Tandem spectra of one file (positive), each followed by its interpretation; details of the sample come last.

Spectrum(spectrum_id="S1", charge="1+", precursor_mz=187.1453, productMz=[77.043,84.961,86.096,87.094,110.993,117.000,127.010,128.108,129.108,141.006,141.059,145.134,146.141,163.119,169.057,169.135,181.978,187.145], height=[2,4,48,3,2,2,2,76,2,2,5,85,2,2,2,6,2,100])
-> C9H18N2O2, seen as [M+H]+; assigned to N-(5-acetamidopentyl)acetamide, CC(=O)NCCCCCNC(C)=O. RT = 155 s.
Annotated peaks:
m/z 86.096 C5H12N+
m/z 128.108 C7H14NO+ (piece *CCCCCNC(C)=O)
m/z 145.134 C7H17N2O+
m/z 169.135 C9H17N2O+
m/z 187.145 C9H19N2O2+ (precursor)
Ranked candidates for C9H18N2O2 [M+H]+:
N-(5-acetamidopentyl)acetamide, CC(=O)NCCCCCNC(C)=O: 0.98
not listed: 0.02

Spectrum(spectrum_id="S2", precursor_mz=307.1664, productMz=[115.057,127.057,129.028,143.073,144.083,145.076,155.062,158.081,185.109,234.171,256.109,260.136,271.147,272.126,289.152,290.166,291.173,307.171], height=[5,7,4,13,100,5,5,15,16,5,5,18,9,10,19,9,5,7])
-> Unknown. RT = 164 s

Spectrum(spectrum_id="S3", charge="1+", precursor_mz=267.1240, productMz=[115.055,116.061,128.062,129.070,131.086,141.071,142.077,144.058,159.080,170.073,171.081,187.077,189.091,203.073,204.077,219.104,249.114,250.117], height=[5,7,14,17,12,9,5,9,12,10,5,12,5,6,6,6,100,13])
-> Likely formula C14H18O5 ([M+H]+, ion C14H19O5+). RT = 168 s.
Annotated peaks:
m/z 115.055 C9H7+
m/z 128.062 C10H8+•
m/z 129.070 C10H9+
m/z 131.086 C10H11+
m/z 141.071 C11H9+
m/z 159.080 C11H11O+
m/z 171.081 C12H11O+
m/z 187.077 C12H11O2+
m/z 189.091 C12H13O2+
m/z 249.114 C14H17O4+

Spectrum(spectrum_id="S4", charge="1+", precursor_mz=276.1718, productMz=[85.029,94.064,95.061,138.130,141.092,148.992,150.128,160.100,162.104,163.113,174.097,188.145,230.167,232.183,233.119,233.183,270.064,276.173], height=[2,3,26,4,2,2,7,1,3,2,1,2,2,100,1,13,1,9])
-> The ion is C15H22N3O2+. RT = 180 s.
Annotated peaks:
m/z 95.061 C5H7N2+
m/z 150.128 C10H16N+
m/z 232.183 C14H22N3+
m/z 276.173 C15H22N3O2+ (precursor)
Ranked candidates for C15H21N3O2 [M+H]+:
CCCCCc1cccn1C(Cc1cnc[nH]1)C(=O)O (in silico): 0.12
not listed: 0.88

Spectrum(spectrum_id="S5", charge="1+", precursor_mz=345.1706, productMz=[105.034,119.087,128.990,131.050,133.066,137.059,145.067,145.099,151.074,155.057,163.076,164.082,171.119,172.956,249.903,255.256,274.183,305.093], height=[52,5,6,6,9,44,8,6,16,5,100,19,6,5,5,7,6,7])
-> The ion is C20H25O5+. RT = 182 s.
Annotated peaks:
m/z 105.034 C7H5O+
m/z 131.050 C9H7O+
m/z 133.066 C9H9O+
m/z 137.059 C8H9O2+
m/z 163.076 C10H11O2+
Ranked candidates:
Secoisolariciresinol, COc1cc(CC(CO)C(CO)Cc2ccc(O)c(OC)c2)ccc1O as [M+H-H2O]+: 0.26
3,4-Divanillyltetrahydrofuran, COc1cc(CC2COCC2Cc2ccc(O)c(OC)c2)ccc1O as [M+H]+: 0.11
not listed: 0.63

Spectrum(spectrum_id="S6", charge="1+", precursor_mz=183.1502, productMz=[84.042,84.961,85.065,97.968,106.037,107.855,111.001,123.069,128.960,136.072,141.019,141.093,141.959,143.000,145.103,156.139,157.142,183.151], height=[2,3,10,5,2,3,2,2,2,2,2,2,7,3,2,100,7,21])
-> Likely formula C10H18N2O ([M+H]+, ion C10H19N2O+). RT = 190 s.
Annotated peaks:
m/z 85.065 C5H9O+
m/z 156.139 C9H18NO+
m/z 183.151 C10H19N2O+ (precursor)
Ranked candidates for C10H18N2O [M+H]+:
2-methyl-2-(oxolan-2-ylmethylamino)butanenitrile, CCC(C)(C#N)NCC1CCCO1: 0.04
2-(oxolan-2-ylmethylamino)pentanenitrile, CCCC(C#N)NCC1CCCO1: 0.03
CN(CC1CCCO1)C(C)(C)C#N: 0.03
not listed: 0.90

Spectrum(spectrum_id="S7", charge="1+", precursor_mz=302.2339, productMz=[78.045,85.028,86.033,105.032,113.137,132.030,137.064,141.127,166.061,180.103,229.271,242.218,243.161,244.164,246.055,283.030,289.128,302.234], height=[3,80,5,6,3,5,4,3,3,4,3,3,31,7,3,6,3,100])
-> The ion is C16H32NO4+. Likely class: Fatty Acyls. RT = 194 s.
Annotated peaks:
m/z 85.028 C4H5O2+
m/z 132.030 C4H6NO4+
m/z 141.127 C9H17O+
m/z 302.234 C16H32NO4+ (precursor)

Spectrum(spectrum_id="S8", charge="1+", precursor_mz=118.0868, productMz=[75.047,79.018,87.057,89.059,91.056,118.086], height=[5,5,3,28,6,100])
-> The ion is C5H12NO2+. RT = 194 s.
Annotated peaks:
m/z 89.059 C4H9O2+
m/z 118.086 C5H12NO2+ (precursor)

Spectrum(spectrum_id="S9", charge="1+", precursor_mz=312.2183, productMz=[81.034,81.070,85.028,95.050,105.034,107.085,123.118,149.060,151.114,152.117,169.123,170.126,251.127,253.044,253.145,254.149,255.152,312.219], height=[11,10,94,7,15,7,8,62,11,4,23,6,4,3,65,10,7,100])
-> Level 3: CAR 10:2 | C17H29NO4 | [M+H]+. RT = 205 s.
Annotated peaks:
m/z 81.034 C5H5O+
m/z 81.070 C6H9+
m/z 85.028 C4H5O2+
m/z 95.050 C6H7O+
m/z 105.034 C7H5O+
m/z 107.085 C8H11+
m/z 123.118 C9H15+
m/z 149.060 C9H9O2+
m/z 169.123 C10H17O2+
m/z 253.145 C14H21O4+
m/z 312.219 C17H30NO4+ (precursor)

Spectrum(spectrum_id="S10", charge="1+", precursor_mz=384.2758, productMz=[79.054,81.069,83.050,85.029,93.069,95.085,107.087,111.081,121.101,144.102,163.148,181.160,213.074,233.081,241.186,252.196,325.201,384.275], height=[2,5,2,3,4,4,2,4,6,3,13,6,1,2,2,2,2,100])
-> The ion is C21H38NO5+. RT = 224 s.
Annotated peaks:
m/z 79.054 C6H7+
m/z 81.069 C6H9+
m/z 83.050 C5H7O+
m/z 85.029 C4H5O2+
m/z 95.085 C7H11+
m/z 107.087 C8H11+
m/z 111.081 C7H11O+
m/z 121.101 C9H13+
m/z 144.102 C7H14NO2+
m/z 163.148 C12H19+
m/z 181.160 C12H21O+
m/z 252.196 C15H26NO2+
m/z 325.201 C18H29O5+
m/z 384.275 C21H38NO5+ (precursor)

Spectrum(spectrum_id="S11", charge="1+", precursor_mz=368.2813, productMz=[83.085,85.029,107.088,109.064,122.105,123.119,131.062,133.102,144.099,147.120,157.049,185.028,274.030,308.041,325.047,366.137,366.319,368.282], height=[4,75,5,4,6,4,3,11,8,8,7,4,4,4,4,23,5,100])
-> The ion is C21H38NO4+. RT = 246 s.
Annotated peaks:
m/z 83.085 C6H11+
m/z 85.029 C4H5O2+
m/z 109.064 C7H9O+
m/z 133.102 C10H13+
m/z 157.049 C7H9O4+
m/z 368.282 C21H38NO4+ (precursor)

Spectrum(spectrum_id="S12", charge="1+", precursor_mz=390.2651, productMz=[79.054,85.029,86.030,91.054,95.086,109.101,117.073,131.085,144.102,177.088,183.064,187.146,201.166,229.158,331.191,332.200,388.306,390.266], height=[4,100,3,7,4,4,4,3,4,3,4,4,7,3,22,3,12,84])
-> The ion is C23H36NO4+. Likely class: Fatty Acyls. RT = 248 s.
Annotated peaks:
m/z 79.054 C6H7+
m/z 85.029 C4H5O2+
m/z 91.054 C7H7+
m/z 95.086 C7H11+
m/z 331.191 C20H27O4+
m/z 390.266 C23H36NO4+ (precursor)

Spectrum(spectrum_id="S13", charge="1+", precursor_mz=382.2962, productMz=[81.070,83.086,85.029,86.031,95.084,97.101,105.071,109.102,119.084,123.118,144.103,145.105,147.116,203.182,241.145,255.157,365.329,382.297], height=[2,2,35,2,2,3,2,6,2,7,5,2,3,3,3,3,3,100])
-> The ion is C22H40NO4+. RT = 249 s.
Annotated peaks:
m/z 81.070 C6H9+
m/z 83.086 C6H11+
m/z 85.029 C4H5O2+
m/z 97.101 C7H13+
m/z 109.102 C8H13+
m/z 123.118 C9H15+
m/z 144.103 C7H14NO2+
m/z 241.145 C13H21O4+
m/z 382.297 C22H40NO4+ (precursor)

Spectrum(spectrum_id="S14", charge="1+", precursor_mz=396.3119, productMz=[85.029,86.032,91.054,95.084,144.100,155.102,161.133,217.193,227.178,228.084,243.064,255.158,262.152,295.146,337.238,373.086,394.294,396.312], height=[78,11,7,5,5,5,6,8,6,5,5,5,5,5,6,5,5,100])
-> The ion is C23H42NO4+. RT = 275 s.
Annotated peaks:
m/z 85.029 C4H5O2+
m/z 91.054 C7H7+
m/z 161.133 C12H17+
m/z 255.158 C14H23O4+
m/z 337.238 C20H33O4+
m/z 396.312 C23H42NO4+ (precursor)

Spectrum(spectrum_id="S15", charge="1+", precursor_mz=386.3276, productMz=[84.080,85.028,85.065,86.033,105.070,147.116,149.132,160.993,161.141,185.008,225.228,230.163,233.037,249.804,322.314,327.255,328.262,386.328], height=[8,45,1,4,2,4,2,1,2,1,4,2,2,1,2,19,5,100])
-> The ion is C22H44NO4+. RT = 295 s.
Annotated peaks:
m/z 84.080 C5H10N+
m/z 85.028 C4H5O2+
m/z 105.070 C8H9+
m/z 327.255 C19H35O4+
m/z 386.328 C22H44NO4+ (precursor)

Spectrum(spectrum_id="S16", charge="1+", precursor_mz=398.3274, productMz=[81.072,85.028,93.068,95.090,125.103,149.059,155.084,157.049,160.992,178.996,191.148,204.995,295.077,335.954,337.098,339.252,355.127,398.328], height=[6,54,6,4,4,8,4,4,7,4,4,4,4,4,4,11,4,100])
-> The ion is C23H44NO4+. Likely class: Fatty Acyls. RT = 298 s.
Annotated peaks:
m/z 85.028 C4H5O2+
m/z 149.059 C9H9O2+
m/z 157.049 C7H9O4+
m/z 339.252 C20H35O4+
m/z 398.328 C23H44NO4+ (precursor)

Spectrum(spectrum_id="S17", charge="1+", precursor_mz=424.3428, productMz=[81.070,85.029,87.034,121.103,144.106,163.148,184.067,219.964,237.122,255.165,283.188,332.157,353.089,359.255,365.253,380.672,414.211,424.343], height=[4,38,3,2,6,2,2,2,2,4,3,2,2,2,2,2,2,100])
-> The ion is C25H46NO4+. RT = 309 s.
Annotated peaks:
m/z 81.070 C6H9+
m/z 85.029 C4H5O2+
m/z 163.148 C12H19+
m/z 424.343 C25H46NO4+ (precursor)

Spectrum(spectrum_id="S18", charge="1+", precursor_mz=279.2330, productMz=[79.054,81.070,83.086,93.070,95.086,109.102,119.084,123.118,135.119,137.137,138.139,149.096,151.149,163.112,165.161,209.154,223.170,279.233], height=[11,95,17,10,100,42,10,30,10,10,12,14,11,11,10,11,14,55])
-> The ion is C18H31O2+. RT = 312 s.
Annotated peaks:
m/z 79.054 C6H7+
m/z 81.070 C6H9+
m/z 83.086 C6H11+
m/z 93.070 C7H9+
m/z 95.086 C7H11+
m/z 109.102 C8H13+
m/z 123.118 C9H15+
m/z 149.096 C10H13O+
m/z 151.149 C11H19+
m/z 163.112 C11H15O+
m/z 209.154 C13H21O2+
m/z 223.170 C14H23O2+
m/z 279.233 C18H31O2+ (precursor)

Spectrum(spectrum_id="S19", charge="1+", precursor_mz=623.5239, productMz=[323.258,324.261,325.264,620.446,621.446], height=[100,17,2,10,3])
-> The ion is C36H72NaO6+. RT = 351 s

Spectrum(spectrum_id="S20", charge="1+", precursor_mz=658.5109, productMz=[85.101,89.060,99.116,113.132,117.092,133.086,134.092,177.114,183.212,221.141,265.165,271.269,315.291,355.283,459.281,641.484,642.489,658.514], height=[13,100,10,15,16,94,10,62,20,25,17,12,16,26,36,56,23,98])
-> The ion is C33H72NO11+. RT = 366 s.
Annotated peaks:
m/z 85.101 C6H13+
m/z 89.060 C4H9O2+
m/z 113.132 C8H17+
m/z 117.092 C6H13O2+
m/z 133.086 C6H13O3+
m/z 183.212 C13H27+
m/z 221.141 C13H19NO2+•
m/z 265.165 C12H25O6+
m/z 315.291 C19H39O3+
m/z 459.281 C20H43O11+
m/z 641.484 C33H69O11+
m/z 658.514 C33H72NO11+ (precursor)

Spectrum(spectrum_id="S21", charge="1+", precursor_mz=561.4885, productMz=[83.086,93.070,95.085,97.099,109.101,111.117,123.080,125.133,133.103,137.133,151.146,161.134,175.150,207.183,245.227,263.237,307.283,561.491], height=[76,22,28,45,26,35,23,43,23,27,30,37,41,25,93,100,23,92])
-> The ion is C36H65O4+. RT = 410 s.
Annotated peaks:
m/z 83.086 C6H11+
m/z 93.070 C7H9+
m/z 95.085 C7H11+
m/z 109.101 C8H13+
m/z 111.117 C8H15+
m/z 123.080 C8H11O+
m/z 125.133 C9H17+
m/z 137.133 C10H17+
m/z 161.134 C12H17+
m/z 245.227 C18H29+
m/z 263.237 C18H31O+
m/z 561.491 C36H65O4+ (precursor)

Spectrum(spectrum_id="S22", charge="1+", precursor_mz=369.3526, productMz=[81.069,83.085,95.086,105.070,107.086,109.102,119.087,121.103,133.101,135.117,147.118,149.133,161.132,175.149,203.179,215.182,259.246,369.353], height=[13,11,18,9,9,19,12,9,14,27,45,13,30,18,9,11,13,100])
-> The ion is C27H45+. RT = 566 s.
Annotated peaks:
m/z 81.069 C6H9+
m/z 83.085 C6H11+
m/z 95.086 C7H11+
m/z 105.070 C8H9+
m/z 107.086 C8H11+
m/z 109.102 C8H13+
m/z 119.087 C9H11+
m/z 133.101 C10H13+
m/z 135.117 C10H15+
m/z 147.118 C11H15+
m/z 149.133 C11H17+
m/z 161.132 C12H17+
m/z 175.149 C13H19+
m/z 203.179 C15H23+
m/z 369.353 C27H45+ (precursor)

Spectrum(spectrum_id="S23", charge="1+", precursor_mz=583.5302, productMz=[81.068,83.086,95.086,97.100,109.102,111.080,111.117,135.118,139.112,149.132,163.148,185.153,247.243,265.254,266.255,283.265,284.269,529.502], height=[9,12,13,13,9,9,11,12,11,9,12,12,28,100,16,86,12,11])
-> Likely formula C36H70O5 ([M+H]+, ion C36H71O5+). RT = 569 s.
Annotated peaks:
m/z 83.086 C6H11+
m/z 95.086 C7H11+
m/z 109.102 C8H13+
m/z 111.080 C7H11O+
m/z 111.117 C8H15+
m/z 135.118 C10H15+
m/z 139.112 C9H15O+
m/z 163.148 C12H19+
m/z 247.243 C18H31+
m/z 265.254 C18H33O+
m/z 283.265 C18H35O2+
m/z 529.502 C36H65O2+
Ranked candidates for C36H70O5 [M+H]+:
12-(12-hydroxyoctadecanoyloxy)octadecanoic acid, CCCCCCC(O)CCCCCCCCCCC(=O)OC(CCCCCC)CCCCCCCCCCC(=O)O: 0.13
12-(7-hydroxyoctadecanoyloxy)octadecanoic acid, CCCCCCCCCCCC(O)CCCCCC(=O)OC(CCCCCC)CCCCCCCCCCC(=O)O: 0.06
not listed: 0.81

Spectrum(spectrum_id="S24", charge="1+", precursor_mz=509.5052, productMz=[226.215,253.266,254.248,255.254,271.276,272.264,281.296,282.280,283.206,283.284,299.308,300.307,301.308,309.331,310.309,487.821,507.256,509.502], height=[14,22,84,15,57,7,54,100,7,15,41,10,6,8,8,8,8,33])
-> Likely formula C32H64N2O2 ([M+H]+, ion C32H65N2O2+). RT = 579 s.
Annotated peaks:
m/z 254.248 C16H32NO+
m/z 271.276 C16H35N2O+
m/z 281.296 C18H37N2+
m/z 282.280 C18H36NO+
m/z 299.308 C18H39N2O+
m/z 509.502 C32H65N2O2+ (precursor)
Ranked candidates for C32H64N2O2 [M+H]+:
N-[2-(tetradecanoylamino)ethyl]hexadecanamide, CCCCCCCCCCCCCCCC(=O)NCCNC(=O)CCCCCCCCCCCCC: 0.50
not listed: 0.50

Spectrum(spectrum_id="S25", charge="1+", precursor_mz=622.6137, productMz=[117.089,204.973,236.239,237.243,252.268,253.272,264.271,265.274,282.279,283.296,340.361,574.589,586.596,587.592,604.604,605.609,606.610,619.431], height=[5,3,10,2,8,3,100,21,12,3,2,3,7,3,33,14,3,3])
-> Cer 18:1;O2/22:0, C40H79NO3, [M+H]+; ceramide by its class-specific fragments. RT = 580 s.
Annotated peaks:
m/z 236.239 C16H30N+
m/z 264.271 C18H34N+
m/z 282.279 C18H36NO+
m/z 586.596 C40H76NO+
m/z 604.604 C40H78NO2+

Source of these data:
Sample origin: Homo sapiens
Instrument: maXis
Preparation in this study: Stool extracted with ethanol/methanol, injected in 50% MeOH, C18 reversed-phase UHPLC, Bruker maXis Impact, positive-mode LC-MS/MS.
Recent antibiotic use: <1 month
Clinical group: rotavirus vaccine non-responder
Material: stool
Extract: ethanol extraction
Project: CMI - UVA Fecal Metabolomics 10.11.2018
Tags: CMI, GNPS, Fecal, Metabolomics
